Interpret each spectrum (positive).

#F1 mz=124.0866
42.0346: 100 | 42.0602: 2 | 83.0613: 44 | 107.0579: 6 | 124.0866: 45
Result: Ion formula C6H10N3+; adduct and structure open. Estimated probability 1.00.
Peaks: m/z 42.0346 C2H4N+ (C4H6N2 lost); m/z 83.0613 C4H7N2+ (C2H3N lost); m/z 124.0866 C6H10N3+ (precursor)

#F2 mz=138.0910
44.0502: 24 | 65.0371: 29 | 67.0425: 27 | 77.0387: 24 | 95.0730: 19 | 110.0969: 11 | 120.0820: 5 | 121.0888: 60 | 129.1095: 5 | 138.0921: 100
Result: Likely formula C8H11NO ([M+H]+, ion C8H12NO+). Estimated probability 0.91.
Peaks: m/z 44.0502 C2H6N+ (C6H6O lost); m/z 77.0387 C6H5+ (C2H7NO lost); m/z 110.0969 C7H12N+ (CO lost); m/z 121.0888 C8H11N+•; m/z 138.0921 C8H12NO+ (precursor)
Possible structures for C8H11NO [M+H]+ (probability): C=C1CC[N+]2([O-])C=CCC12 (in silico), p=0.05; N,N-Dimethylaniline N-oxide, C[N+](C)([O-])c1ccccc1, p=0.05; other, p=0.90

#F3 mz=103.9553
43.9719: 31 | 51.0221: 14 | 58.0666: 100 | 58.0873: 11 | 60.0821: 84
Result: Unknown.

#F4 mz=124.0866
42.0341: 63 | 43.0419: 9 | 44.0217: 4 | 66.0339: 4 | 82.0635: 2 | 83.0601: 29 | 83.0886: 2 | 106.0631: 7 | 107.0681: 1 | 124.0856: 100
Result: Ion formula C6H10N3+; adduct and structure open. Estimated probability 0.98.
Peaks: m/z 42.0341 C2H4N+ (C4H6N2 lost); m/z 66.0339 C4H4N+ (C2H6N2 lost); m/z 83.0601 C4H7N2+ (C2H3N lost); m/z 124.0856 C6H10N3+ (precursor)

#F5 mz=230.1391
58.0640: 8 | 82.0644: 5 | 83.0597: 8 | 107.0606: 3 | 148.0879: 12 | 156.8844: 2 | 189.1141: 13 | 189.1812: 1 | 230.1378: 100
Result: Ion formula C12H16N5+; adduct and structure open. Estimated probability 1.00.
Peaks: m/z 58.0640 C3H8N+ (C9H8N4 lost); m/z 82.0644 C5H8N+ (C7H8N4 lost); m/z 83.0597 C4H7N2+ (C8H9N3 lost); m/z 107.0606 C6H7N2+ (C6H9N3 lost); m/z 189.1141 C10H13N4+ (C2H3N lost); m/z 230.1378 C12H16N5+ (precursor)

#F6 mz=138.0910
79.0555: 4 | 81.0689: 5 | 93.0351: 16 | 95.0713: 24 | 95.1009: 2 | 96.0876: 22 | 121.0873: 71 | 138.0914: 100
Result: Not annotated.

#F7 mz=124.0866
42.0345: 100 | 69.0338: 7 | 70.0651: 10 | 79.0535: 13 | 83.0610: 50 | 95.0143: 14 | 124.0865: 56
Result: Ion formula C6H10N3+; adduct and structure open. Estimated probability 0.98.
Peaks: m/z 42.0345 C2H4N+ (C4H6N2 lost); m/z 70.0651 C4H8N+ (C2H2N2 lost); m/z 83.0610 C4H7N2+ (C2H3N lost); m/z 124.0865 C6H10N3+ (precursor)

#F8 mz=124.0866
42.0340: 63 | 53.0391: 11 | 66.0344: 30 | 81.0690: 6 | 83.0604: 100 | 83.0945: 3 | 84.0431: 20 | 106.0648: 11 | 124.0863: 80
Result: Ion formula C6H10N3+; adduct and structure open. Estimated probability 0.98.
Peaks: m/z 42.0340 C2H4N+ (C4H6N2 lost); m/z 53.0391 C4H5+ (C2H5N3 lost); m/z 66.0344 C4H4N+ (C2H6N2 lost); m/z 83.0604 C4H7N2+ (C2H3N lost); m/z 124.0863 C6H10N3+ (precursor)

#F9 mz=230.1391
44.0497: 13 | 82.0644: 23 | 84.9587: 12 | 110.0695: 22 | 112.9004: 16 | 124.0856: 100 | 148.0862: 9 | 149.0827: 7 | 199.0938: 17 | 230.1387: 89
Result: Ion formula C12H16N5+; adduct and structure open. Estimated probability 0.99.
Peaks: m/z 44.0497 C2H6N+ (C10H10N4 lost); m/z 82.0644 C5H8N+ (C7H8N4 lost); m/z 124.0856 C6H10N3+ (C6H6N2 lost); m/z 148.0862 C8H10N3+ (C4H6N2 lost); m/z 149.0827 C7H9N4+ (C5H7N lost); m/z 230.1387 C12H16N5+ (precursor)

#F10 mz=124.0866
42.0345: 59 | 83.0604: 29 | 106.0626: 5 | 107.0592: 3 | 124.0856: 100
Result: Ion formula C6H10N3+; adduct and structure open. Estimated probability 1.00.
Peaks: m/z 42.0345 C2H4N+ (C4H6N2 lost); m/z 83.0604 C4H7N2+ (C2H3N lost); m/z 107.0592 C6H7N2+ (NH3 lost); m/z 124.0856 C6H10N3+ (precursor)

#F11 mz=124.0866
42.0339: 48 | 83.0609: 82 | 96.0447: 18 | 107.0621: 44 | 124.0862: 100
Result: Ion formula C6H10N3+; adduct and structure open. Estimated probability 1.00.
Peaks: m/z 42.0339 C2H4N+ (C4H6N2 lost); m/z 83.0609 C4H7N2+ (C2H3N lost); m/z 124.0862 C6H10N3+ (precursor)

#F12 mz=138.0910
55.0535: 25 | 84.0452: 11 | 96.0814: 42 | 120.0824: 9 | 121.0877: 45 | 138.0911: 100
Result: Likely formula C8H11NO ([M+H]+, ion C8H12NO+). Estimated probability 0.98.
Peaks: m/z 55.0535 C4H7+ (C4H5NO lost); m/z 84.0452 C4H6NO+ (C4H6 lost); m/z 96.0814 C6H10N+ (C2H2O lost); m/z 121.0877 C8H11N+•; m/z 138.0911 C8H12NO+ (precursor)
Possible structures for C8H11NO [M+H]+ (probability): 2-Acetyl-1-ethylpyrrole, CCn1cccc1C(C)=O, p=0.35; 1-(4-methyl-1,4-dihydropyridin-3-yl)ethanone, CC(=O)C1=CNC=CC1C, p=0.08; N-[(Z)-hex-1-en-3-ynyl]acetamide, CCC#CC=CNC(C)=O, p=0.06; other, p=0.51

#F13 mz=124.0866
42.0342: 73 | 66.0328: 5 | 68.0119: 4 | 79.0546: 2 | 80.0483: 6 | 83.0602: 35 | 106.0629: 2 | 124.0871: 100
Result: Ion formula C6H10N3+; adduct and structure open. Estimated probability 1.00.
Peaks: m/z 42.0342 C2H4N+ (C4H6N2 lost); m/z 66.0328 C4H4N+ (C2H6N2 lost); m/z 80.0483 C5H6N+ (CH4N2 lost); m/z 83.0602 C4H7N2+ (C2H3N lost); m/z 124.0871 C6H10N3+ (precursor)

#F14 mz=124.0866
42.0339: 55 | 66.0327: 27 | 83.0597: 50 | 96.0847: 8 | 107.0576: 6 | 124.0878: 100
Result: Ion formula C6H10N3+; adduct and structure open. Estimated probability 1.00.
Peaks: m/z 42.0339 C2H4N+ (C4H6N2 lost); m/z 66.0327 C4H4N+ (C2H6N2 lost); m/z 83.0597 C4H7N2+ (C2H3N lost); m/z 124.0878 C6H10N3+ (precursor)

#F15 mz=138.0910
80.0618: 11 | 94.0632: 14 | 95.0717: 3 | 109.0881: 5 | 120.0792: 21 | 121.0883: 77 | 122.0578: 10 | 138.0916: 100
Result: Ion formula C8H12NO+; adduct and structure open. Estimated probability 0.99.
Peaks: m/z 121.0883 C8H11N+•; m/z 138.0916 C8H12NO+ (precursor)
Possible structures (probability): 2,4,6-Trimethylpyridine 1-oxide, Cc1cc(C)[n+]([O-])c(C)c1 as [M+H]+, p=0.17; 1-hydroxy-3,4,5-trimethylpyridin-1-ium, Cc1c[n+](O)cc(C)c1C as [M]+, p=0.09; 1-hydroxy-2,3,4-trimethylpyridin-1-ium, Cc1cc[n+](O)c(C)c1C as [M]+, p=0.09; 1-hydroxy-2,3,6-trimethylpyridin-1-ium, Cc1ccc(C)[n+](O)c1C as [M]+, p=0.08; 2,4,5-trimethyl-1-oxidopyridin-1-ium, Cc1cc(C)[n+]([O-])cc1C as [M+H]+, p=0.04; other, p=0.53

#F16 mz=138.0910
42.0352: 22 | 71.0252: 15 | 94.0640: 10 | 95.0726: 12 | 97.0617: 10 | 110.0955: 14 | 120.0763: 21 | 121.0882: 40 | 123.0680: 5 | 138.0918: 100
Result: Ion formula C8H12NO+; adduct and structure open. Estimated probability 1.00.
Peaks: m/z 94.0640 C6H8N+ (C2H4O lost); m/z 110.0955 C7H12N+ (CO lost); m/z 121.0882 C8H11N+•; m/z 123.0680 C7H9NO+•; m/z 138.0918 C8H12NO+ (precursor)
Possible structures (probability): 2,4,6-Trimethylpyridine 1-oxide, Cc1cc(C)[n+]([O-])c(C)c1 as [M+H]+, p=0.07; 1-hydroxy-2,4,5-trimethylpyridin-1-ium, Cc1cc(C)[n+](O)cc1C as [M]+, p=0.04; 1-hydroxy-2,3,6-trimethylpyridin-1-ium, Cc1ccc(C)[n+](O)c1C as [M]+, p=0.04; other, p=0.85

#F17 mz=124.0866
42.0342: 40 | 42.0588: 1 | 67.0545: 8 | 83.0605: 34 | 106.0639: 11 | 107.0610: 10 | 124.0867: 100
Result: Ion formula C6H10N3+; adduct and structure open. Estimated probability 1.00.
Peaks: m/z 42.0342 C2H4N+ (C4H6N2 lost); m/z 67.0545 C5H7+ (CH3N3 lost); m/z 83.0605 C4H7N2+ (C2H3N lost); m/z 107.0610 C6H7N2+ (NH3 lost); m/z 124.0867 C6H10N3+ (precursor)

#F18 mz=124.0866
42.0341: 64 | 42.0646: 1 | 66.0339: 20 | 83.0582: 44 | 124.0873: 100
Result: Ion formula C6H10N3+; adduct and structure open. Estimated probability 1.00.
Peaks: m/z 42.0341 C2H4N+ (C4H6N2 lost); m/z 66.0339 C4H4N+ (C2H6N2 lost); m/z 124.0873 C6H10N3+ (precursor)

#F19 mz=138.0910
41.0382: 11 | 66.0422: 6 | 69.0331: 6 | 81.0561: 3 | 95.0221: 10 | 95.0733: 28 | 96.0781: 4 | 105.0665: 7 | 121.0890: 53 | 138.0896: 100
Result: Ion formula C8H12NO+; adduct and structure open. Estimated probability 0.99.
Peaks: m/z 41.0382 C3H5+ (C5H7NO lost); m/z 69.0331 C4H5O+ (C4H7N lost); m/z 121.0890 C8H11N+•; m/z 138.0896 C8H12NO+ (precursor)
Possible structures (probability): 2,4,6-Trimethylpyridine 1-oxide, Cc1cc(C)[n+]([O-])c(C)c1 as [M+H]+, p=0.17; 1-hydroxy-3,4,5-trimethylpyridin-1-ium, Cc1c[n+](O)cc(C)c1C as [M]+, p=0.09; 1-hydroxy-2,3,4-trimethylpyridin-1-ium, Cc1cc[n+](O)c(C)c1C as [M]+, p=0.09; 1-hydroxy-2,3,6-trimethylpyridin-1-ium, Cc1ccc(C)[n+](O)c1C as [M]+, p=0.08; 2,4,5-trimethyl-1-oxidopyridin-1-ium, Cc1cc(C)[n+]([O-])cc1C as [M+H]+, p=0.04; other, p=0.53

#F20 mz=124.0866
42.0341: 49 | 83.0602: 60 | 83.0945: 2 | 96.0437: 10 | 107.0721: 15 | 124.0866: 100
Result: Ion formula C6H10N3+; adduct and structure open. Estimated probability 0.98.
Peaks: m/z 42.0341 C2H4N+ (C4H6N2 lost); m/z 83.0602 C4H7N2+ (C2H3N lost); m/z 124.0866 C6H10N3+ (precursor)

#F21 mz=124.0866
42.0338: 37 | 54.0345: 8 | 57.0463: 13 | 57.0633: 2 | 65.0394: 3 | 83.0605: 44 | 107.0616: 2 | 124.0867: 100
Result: Ion formula C6H10N3+; adduct and structure open. Estimated probability 1.00.
Peaks: m/z 42.0338 C2H4N+ (C4H6N2 lost); m/z 54.0345 C3H4N+ (C3H6N2 lost); m/z 65.0394 C5H5+ (CH5N3 lost); m/z 83.0605 C4H7N2+ (C2H3N lost); m/z 124.0867 C6H10N3+ (precursor)

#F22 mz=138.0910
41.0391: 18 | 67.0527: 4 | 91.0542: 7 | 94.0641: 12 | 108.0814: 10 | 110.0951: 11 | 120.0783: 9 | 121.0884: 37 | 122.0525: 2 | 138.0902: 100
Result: Ion formula C8H12NO+; adduct and structure open. Estimated probability 1.00.
Peaks: m/z 41.0391 C3H5+ (C5H7NO lost); m/z 91.0542 C7H7+ (CH5NO lost); m/z 94.0641 C6H8N+ (C2H4O lost); m/z 108.0814 C7H10N+ (CH2O lost); m/z 110.0951 C7H12N+ (CO lost); m/z 121.0884 C8H11N+•; m/z 138.0902 C8H12NO+ (precursor)
Possible structures (probability): 1-hydroxy-2,3,4-trimethylpyridin-1-ium, Cc1cc[n+](O)c(C)c1C as [M]+, p=0.14; 1-hydroxy-2,3,6-trimethylpyridin-1-ium, Cc1ccc(C)[n+](O)c1C as [M]+, p=0.11; 1-hydroxy-2,4,6-trimethylpyridin-1-ium, Cc1cc(C)[n+](O)c(C)c1 as [M]+, p=0.10; 1-hydroxy-3,4,5-trimethylpyridin-1-ium, Cc1c[n+](O)cc(C)c1C as [M]+, p=0.09; 2,4,5-trimethyl-1-oxidopyridin-1-ium, Cc1cc(C)[n+]([O-])cc1C as [M+H]+, p=0.04; other, p=0.52

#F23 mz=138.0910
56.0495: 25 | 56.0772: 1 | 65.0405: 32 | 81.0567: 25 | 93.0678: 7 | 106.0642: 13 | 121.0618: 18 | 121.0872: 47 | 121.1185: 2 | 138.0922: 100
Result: Likely formula C8H11NO ([M+H]+, ion C8H12NO+). Estimated probability 0.95.
Peaks: m/z 56.0495 C3H6N+ (C5H6O lost); m/z 106.0642 C7H8N+ (CH4O lost); m/z 121.0872 C8H11N+•; m/z 138.0922 C8H12NO+ (precursor)
Possible structures (probability): 4-Methoxybenzylamine, COc1ccc(CN)cc1 as [M+H]+, p=0.11; N,N-Dimethylaniline N-oxide, C[N+](C)([O-])c1ccccc1 as [M+H]+, p=0.06; 2-ethyl-1-hydroxy-6-methylpyridin-1-ium, CCc1cccc(C)[n+]1O as [M]+, p=0.05; other, p=0.78

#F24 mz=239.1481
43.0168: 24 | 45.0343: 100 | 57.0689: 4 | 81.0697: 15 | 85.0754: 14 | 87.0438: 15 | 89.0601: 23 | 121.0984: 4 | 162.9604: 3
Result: Likely formula C10H22O6 ([M+H]+, ion C10H23O6+). Estimated probability 0.95.
Peaks: m/z 43.0168 C2H3O+ (C8H20O5 lost); m/z 45.0343 C2H5O+ (C8H18O5 lost); m/z 57.0689 C4H9+ (C6H14O6 lost); m/z 81.0697 C6H9+ (C4H14O6 lost); m/z 87.0438 C4H7O2+ (C6H16O4 lost); m/z 89.0601 C4H9O2+ (C6H14O4 lost)
Possible structures for C10H22O6 [M+H]+ (probability): pentaethylene glycol, OCCOCCOCCOCCOCCO, p=0.50; other, p=0.50

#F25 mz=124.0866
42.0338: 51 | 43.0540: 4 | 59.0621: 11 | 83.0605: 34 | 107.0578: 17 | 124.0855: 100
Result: Ion formula C6H10N3+; adduct and structure open. Estimated probability 1.00.
Peaks: m/z 42.0338 C2H4N+ (C4H6N2 lost); m/z 43.0540 C3H7+ (C3H3N3 lost); m/z 83.0605 C4H7N2+ (C2H3N lost); m/z 124.0855 C6H10N3+ (precursor)

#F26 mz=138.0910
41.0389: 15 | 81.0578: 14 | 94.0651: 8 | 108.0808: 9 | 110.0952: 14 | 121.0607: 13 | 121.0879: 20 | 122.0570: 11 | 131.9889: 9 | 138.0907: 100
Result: Likely formula C8H11NO ([M+H]+, ion C8H12NO+). Estimated probability 0.92.
Peaks: m/z 41.0389 C3H5+ (C5H7NO lost); m/z 94.0651 C6H8N+ (C2H4O lost); m/z 108.0808 C7H10N+ (CH2O lost); m/z 110.0952 C7H12N+ (CO lost); m/z 121.0879 C8H11N+•; m/z 138.0907 C8H12NO+ (precursor)
Possible structures for C8H11NO [M+H]+ (probability): 1,2,3,4,5,6-hexahydro-7H-cyclopenta[b]pyridin-7-one, O=C1CCC2=C1NCCC2, p=0.14; 2-ethyl-1-methylpyridin-4-one, CCc1cc(=O)ccn1C, p=0.11; 5-ethylidene-6-methyl-3,4-dihydropyridin-2-one, CC=C1CCC(=O)N=C1C, p=0.06; other, p=0.69

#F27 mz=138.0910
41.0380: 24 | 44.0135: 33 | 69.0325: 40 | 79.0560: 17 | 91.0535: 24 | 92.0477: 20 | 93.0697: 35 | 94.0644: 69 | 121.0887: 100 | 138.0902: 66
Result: Ion formula C8H12NO+; adduct and structure open. Estimated probability 0.99.
Peaks: m/z 41.0380 C3H5+ (C5H7NO lost); m/z 44.0135 CH2NO+ (C7H10 lost); m/z 69.0325 C4H5O+ (C4H7N lost); m/z 91.0535 C7H7+ (CH5NO lost); m/z 93.0697 C7H9+ (CH3NO lost); m/z 94.0644 C6H8N+ (C2H4O lost); m/z 121.0887 C8H11N+•; m/z 138.0902 C8H12NO+ (precursor)
Possible structures for C8H11NO [M+H]+ (probability): C=CC1=C(C=NO)CCC1, p=0.11; 2-Anilinoethanol, OCCNc1ccccc1, p=0.04; N-(2,6-dimethylphenyl)hydroxylamine, Cc1cccc(C)c1NO, p=0.04; other, p=0.81

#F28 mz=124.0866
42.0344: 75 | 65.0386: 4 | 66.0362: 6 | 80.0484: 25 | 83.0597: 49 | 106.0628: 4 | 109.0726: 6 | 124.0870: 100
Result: Ion formula C6H10N3+; adduct and structure open. Estimated probability 1.00.
Peaks: m/z 42.0344 C2H4N+ (C4H6N2 lost); m/z 65.0386 C5H5+ (CH5N3 lost); m/z 80.0484 C5H6N+ (CH4N2 lost); m/z 83.0597 C4H7N2+ (C2H3N lost); m/z 124.0870 C6H10N3+ (precursor)

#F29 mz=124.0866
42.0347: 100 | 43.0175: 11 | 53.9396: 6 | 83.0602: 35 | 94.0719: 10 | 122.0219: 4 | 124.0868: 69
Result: Ion formula C6H10N3+; adduct and structure open. Estimated probability 0.98.
Peaks: m/z 42.0347 C2H4N+ (C4H6N2 lost); m/z 83.0602 C4H7N2+ (C2H3N lost); m/z 124.0868 C6H10N3+ (precursor)

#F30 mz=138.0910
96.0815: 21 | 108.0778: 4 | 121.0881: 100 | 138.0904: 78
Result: Likely formula C8H11NO ([M+H]+, ion C8H12NO+). Estimated probability 0.95.
Peaks: m/z 96.0815 C6H10N+ (C2H2O lost); m/z 121.0881 C8H11N+•; m/z 138.0904 C8H12NO+ (precursor)
Possible structures for C8H11NO [M+H]+ (probability): 1-hydroxy-2-prop-2-enyl-4H-pyridine, C=CCC1=CCC=CN1O, p=0.26; other, p=0.74

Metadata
Organism or sample type: Homo sapiens
Mass spectrometer: 6545 Q-TOF LC/MS
Dataset: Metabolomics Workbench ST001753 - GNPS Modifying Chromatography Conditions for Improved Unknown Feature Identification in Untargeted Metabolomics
